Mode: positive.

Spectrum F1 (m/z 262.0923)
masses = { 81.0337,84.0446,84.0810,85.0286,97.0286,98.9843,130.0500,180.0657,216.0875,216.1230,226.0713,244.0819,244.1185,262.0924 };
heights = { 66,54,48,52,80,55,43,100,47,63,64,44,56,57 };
annotation = ["C5H5O+","C4H6NO+","C5H10N+","C4H5O2+","C5H5O2+","","C5H8NO3+","C9H10NO3+","C9H14NO5+","","C10H12NO5+","C10H14NO6+","","precursor"]
Which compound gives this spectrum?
Ion formula C10H16NO7+; adduct and structure open. (p = 0.94). Observed at 19 s.

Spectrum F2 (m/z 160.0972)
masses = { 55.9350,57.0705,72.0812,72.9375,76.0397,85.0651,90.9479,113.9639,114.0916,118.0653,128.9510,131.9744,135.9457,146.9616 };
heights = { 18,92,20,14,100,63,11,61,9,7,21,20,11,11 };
annotation = ["","C4H9+","C4H10N+","","C2H6NO2+","C5H9O+","","","C6H12NO+","","","","",""]
Annotation?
Likely formula C7H13NO3 ([M+H]+, ion C7H14NO3+). (p = 0.97). Observed at 68 s.
Chance of each structure for C7H13NO3 [M+H]+: Gly-C5:0, CCCCC(=O)NCC(=O)O 0.30 | Isovalerylglycine, CC(C)CC(=O)NCC(=O)O 0.15 | 2-methylbutyrylglycine, CCC(C)C(=O)NCC(=O)O 0.05 | not listed 0.50

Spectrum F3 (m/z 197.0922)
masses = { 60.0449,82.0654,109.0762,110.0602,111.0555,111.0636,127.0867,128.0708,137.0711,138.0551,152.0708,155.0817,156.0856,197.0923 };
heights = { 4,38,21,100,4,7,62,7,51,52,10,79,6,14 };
annotation = ["C2H6NO+","C5H8N+","C6H9N2+","C6H8NO+","C5H7N2O+","","C6H11N2O+","C6H10NO2+","C7H9N2O+","C7H8NO2+","C8H10NO2+","C7H11N2O2+","","precursor"]
Identity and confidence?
Ion formula C9H13N2O3+; adduct and structure open. (p = 0.99). Observed at 33 s.

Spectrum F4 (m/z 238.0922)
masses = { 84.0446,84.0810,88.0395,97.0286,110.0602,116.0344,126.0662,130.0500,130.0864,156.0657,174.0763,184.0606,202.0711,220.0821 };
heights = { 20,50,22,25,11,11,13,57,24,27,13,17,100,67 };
annotation = ["C4H6NO+","C5H10N+","C3H6NO2+","C5H5O2+","C6H8NO+","C4H6NO3+","","C5H8NO3+","C6H12NO2+","C7H10NO3+","C7H12NO4+","C8H10NO4+","C8H12NO5+","C8H14NO6+"]
Which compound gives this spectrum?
Ion formula C8H16NO7+; adduct and structure open. (p = 1.00). Observed at 19 s.

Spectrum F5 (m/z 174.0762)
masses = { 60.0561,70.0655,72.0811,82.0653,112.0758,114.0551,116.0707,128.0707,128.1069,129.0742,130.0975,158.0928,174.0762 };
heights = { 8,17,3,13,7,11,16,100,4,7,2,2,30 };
annotation = ["","C4H8N+","","C5H8N+","","C5H8NO2+","C5H10NO2+","C6H10NO2+","","","","","precursor"]
What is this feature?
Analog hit: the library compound | CCC(NC(C)C(=O)O)C(=O)O | [M+H]+ | delta -2.0157 | -H2. Likely C7H11NO4, observed as [M+H]+. The formula is firmer than the structure. Observed at 20 s.

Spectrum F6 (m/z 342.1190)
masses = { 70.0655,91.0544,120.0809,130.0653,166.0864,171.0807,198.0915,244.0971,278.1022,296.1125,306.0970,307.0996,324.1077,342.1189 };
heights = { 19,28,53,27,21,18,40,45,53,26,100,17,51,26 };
annotation = ["C4H8N+","C7H7+","C8H10N+","C9H8N+","C9H12NO2+","C12H11O+","C13H12NO+","C14H14NO3+","C14H16NO5+","C14H18NO6+","C15H16NO6+","","C15H18NO7+","precursor"]
Identity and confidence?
Likely formula C15H19NO8 ([M+H]+, ion C15H20NO8+). (p = 0.96). Observed at 32 s.
Chance of each structure for C15H19NO8 [M+H]+: O=C(O)C(Cc1ccccc1)NCC(=O)C(O)C(O)C(O)C(=O)O 0.13 | O=C(O)C(Cc1ccccc1)NC(=O)C1OC(O)C(O)C(O)C1O (in silico) 0.11 | not listed 0.76

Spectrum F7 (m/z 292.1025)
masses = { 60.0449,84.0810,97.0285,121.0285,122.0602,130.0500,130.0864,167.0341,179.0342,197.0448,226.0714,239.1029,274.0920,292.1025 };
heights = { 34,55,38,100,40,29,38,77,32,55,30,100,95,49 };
annotation = ["C2H6NO+","C5H10N+","C5H5O2+","C7H5O2+","C7H8NO+","C5H8NO3+","C6H12NO2+","C8H7O4+","C9H7O4+","C9H9O5+","C10H12NO5+","","C11H16NO7+","precursor"]
Best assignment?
Ion formula C11H18NO8+; adduct and structure open. (p = 0.93). Observed at 20 s.

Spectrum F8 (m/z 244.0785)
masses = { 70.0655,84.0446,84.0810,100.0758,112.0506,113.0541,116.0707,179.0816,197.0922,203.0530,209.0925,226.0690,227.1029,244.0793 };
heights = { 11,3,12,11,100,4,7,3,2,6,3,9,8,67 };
annotation = ["C4H8N+","","C5H10N+","C5H10NO+","","","C5H10NO2+","","","C6H12NaO6+","","C8H13NNaO5+","","precursor"]
Identity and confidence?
Likely formula C8H15NO6 ([M+Na]+, ion C8H15NNaO6+). (p = 0.95). Observed at 18 s.
Chance of each structure for C8H15NO6 [M+Na]+: N-acetylglucosamine, CC(=O)NC1C(O)OC(CO)C(O)C1O 0.47 | N-Acetyl-D-Mannosamine, CC(=O)NC(C=O)C(O)C(O)C(O)CO 0.07 | CN(C=O)C1C(O)OC(CO)C(O)C1O 0.07 | not listed 0.39

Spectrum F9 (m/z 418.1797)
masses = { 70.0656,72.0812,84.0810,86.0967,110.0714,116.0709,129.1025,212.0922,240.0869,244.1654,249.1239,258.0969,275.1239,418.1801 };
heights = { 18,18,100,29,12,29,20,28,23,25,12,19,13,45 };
annotation = ["C4H8N+","C4H10N+","C5H10N+","C5H12N+","C5H8N3+","C5H10NO2+","C6H13N2O+","C10H14NO4+","C11H14NO5+","C11H22N3O3+","C13H17N2O3+","C11H16NO6+","C11H19N2O6+","precursor"]
Annotation?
Likely formula C17H27N3O9 ([M+H]+, ion C17H28N3O9+). (p = 0.95). Observed at 29 s.

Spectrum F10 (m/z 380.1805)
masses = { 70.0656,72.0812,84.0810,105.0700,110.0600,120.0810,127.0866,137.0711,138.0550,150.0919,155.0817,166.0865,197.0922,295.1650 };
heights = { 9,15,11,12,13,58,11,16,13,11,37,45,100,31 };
annotation = ["C4H8N+","C4H10N+","C5H10N+","C8H9+","C6H8NO+","C8H10N+","C6H11N2O+","C7H9N2O+","C7H8NO2+","C9H12NO+","C7H11N2O2+","C9H12NO2+","C9H13N2O3+","C15H23N2O4+"]
What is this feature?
Likely formula C18H25N3O6 ([M+H]+, ion C18H26N3O6+). (p = 0.93). Observed at 34 s.

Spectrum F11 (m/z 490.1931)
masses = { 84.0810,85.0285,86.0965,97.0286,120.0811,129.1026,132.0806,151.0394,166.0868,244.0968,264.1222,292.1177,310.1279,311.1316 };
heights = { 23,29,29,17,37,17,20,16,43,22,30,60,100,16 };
annotation = ["C5H10N+","C4H5O2+","C5H12N+","C5H5O2+","C8H10N+","","C9H10N+","C8H7O3+","C9H12NO2+","C14H14NO3+","C14H18NO4+","C15H18NO5+","C15H20NO6+",""]
What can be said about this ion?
Likely formula C21H31NO12 ([M+H]+, ion C21H32NO12+). (p = 0.96). Observed at 35 s.
Chance of each structure for C21H31NO12 [M+H]+: O=C(O)C(Cc1ccccc1)NCC1(O)OCC(O)C(OC2OC(CO)C(O)C(O)C2O)C1O 0.19 | O=C(O)C(Cc1ccccc1)NCC1(O)OC(CO)C(OC2OC(CO)C(O)C(O)C2O)C1O (in silico) 0.05 | not listed 0.76

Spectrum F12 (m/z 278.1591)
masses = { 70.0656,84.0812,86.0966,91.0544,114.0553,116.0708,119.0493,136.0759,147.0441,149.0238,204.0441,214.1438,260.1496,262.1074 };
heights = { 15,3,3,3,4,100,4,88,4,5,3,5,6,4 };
annotation = ["C4H8N+","","","","","C5H10NO2+","C8H7O+","C8H10NO+","","C8H5O3+","","C11H20NO3+","C12H22NO5+",""]
Identity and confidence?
Likely formula C12H23NO6 ([M+H]+, ion C12H24NO6+). (p = 0.91). Observed at 42 s.

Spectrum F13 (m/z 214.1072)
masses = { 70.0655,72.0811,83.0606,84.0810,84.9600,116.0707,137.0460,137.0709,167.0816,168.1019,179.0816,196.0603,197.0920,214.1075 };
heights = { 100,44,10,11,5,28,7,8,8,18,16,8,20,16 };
annotation = ["C4H8N+","C4H10N+","","C5H10N+","","C5H10NO2+","","","","C9H14NO2+","","","","precursor"]
What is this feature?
Likely formula C10H15NO4 ([M+H]+, ion C10H16NO4+). (p = 0.94). Observed at 21 s.

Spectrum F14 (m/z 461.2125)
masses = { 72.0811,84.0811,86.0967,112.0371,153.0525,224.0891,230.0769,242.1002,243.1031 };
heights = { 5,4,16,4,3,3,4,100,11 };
annotation = ["C4H10N+","","C5H12N+","C3H7NNaO2+","","","","C9H17NNaO5+",""]
Which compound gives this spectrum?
Ion formula C18H34N2NaO10+; adduct and structure open. (p = 0.92). Observed at 38 s.

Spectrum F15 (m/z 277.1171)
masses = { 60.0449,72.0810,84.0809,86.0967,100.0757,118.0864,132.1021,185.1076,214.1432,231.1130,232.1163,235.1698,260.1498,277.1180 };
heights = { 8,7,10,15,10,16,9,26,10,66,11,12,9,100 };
annotation = ["C2H6NO+","C4H10N+","C5H10N+","C5H12N+","C5H10NO+","C5H12NO2+","","C12H13N2+","","C13H15N2O2+","","","","precursor"]
Identity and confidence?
Likely formula C14H16N2O4 ([M+H]+, ion C14H17N2O4+). (p = 0.92). Observed at 53 s.

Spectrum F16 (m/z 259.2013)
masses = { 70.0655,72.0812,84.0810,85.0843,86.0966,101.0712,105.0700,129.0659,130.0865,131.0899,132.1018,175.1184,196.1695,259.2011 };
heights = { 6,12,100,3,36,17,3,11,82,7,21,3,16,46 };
annotation = ["C4H8N+","C4H10N+","C5H10N+","","C5H12N+","C4H9N2O+","","C5H9N2O2+","C6H12NO2+","","C6H14NO2+","","C12H22NO+","precursor"]
Annotation?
Likely formula C13H26N2O3 ([M+H]+, ion C13H27N2O3+). (p = 0.95). Observed at 56 s.

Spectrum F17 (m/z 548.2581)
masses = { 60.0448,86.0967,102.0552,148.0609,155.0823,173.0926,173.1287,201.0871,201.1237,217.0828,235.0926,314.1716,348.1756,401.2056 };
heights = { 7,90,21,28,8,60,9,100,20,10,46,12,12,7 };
annotation = ["C2H6NO+","C5H12N+","C4H8NO2+","","C7H11N2O2+","C7H13N2O3+","C8H17N2O2+","C8H13N2O4+","C9H17N2O3+","C8H13N2O5+","C8H15N2O6+","C14H24N3O5+","C14H26N3O7+","C17H29N4O7+"]
Annotation?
Likely formula C22H37N5O11 ([M+H]+, ion C22H38N5O11+). (p = 0.99). Observed at 71 s.

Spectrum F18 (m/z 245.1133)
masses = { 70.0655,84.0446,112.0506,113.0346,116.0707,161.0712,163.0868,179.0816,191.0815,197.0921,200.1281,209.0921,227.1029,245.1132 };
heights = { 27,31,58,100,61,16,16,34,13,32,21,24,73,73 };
annotation = ["C4H8N+","C4H6NO+","","C4H5N2O2+","C5H10NO2+","C9H9N2O+","C9H11N2O+","C9H11N2O2+","C10H11N2O2+","C9H13N2O3+","","C10H13N2O3+","C10H15N2O4+","precursor"]
Annotation?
Ion formula C10H17N2O5+; adduct and structure open. (p = 1.00). Observed at 22 s.

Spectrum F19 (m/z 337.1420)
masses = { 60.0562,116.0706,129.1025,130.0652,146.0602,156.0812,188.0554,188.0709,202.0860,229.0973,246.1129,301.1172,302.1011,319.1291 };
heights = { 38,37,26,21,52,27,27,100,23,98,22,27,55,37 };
annotation = ["","C5H10NO2+","C6H13N2O+","C9H8N+","C9H8NO+","C11H10N+","C7H10NO5+","C11H10NO2+","C12H12NO2+","C13H13N2O2+","C14H16NO3+","C16H17N2O4+","C16H16NO5+","C16H19N2O5+"]
Best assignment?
Likely formula C16H20N2O6 ([M+H]+, ion C16H21N2O6+). (p = 0.93). Observed at 74 s.

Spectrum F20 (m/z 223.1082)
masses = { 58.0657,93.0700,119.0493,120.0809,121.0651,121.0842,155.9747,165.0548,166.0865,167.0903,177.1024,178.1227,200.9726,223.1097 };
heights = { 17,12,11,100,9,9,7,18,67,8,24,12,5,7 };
annotation = ["C3H8N+","C7H9+","C8H7O+","C8H10N+","C8H9O+","","","C9H9O3+","C9H12NO2+","","C10H13N2O+","","","precursor"]
What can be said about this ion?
Likely formula C11H14N2O3 ([M+H]+, ion C11H15N2O3+). (p = 0.76). Observed at 59 s.
Chance of each structure for C11H14N2O3 [M+H]+: Glycyl-phenylalanine, NCC(=O)NC(Cc1ccccc1)C(=O)O 0.11 | not listed 0.89

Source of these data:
Organism: Mus musculus
MS platform: Q Exactive
Strain: C57BL/6N
Material: feces
Method: C18 UHPLC, Q Exactive, positive mode
Data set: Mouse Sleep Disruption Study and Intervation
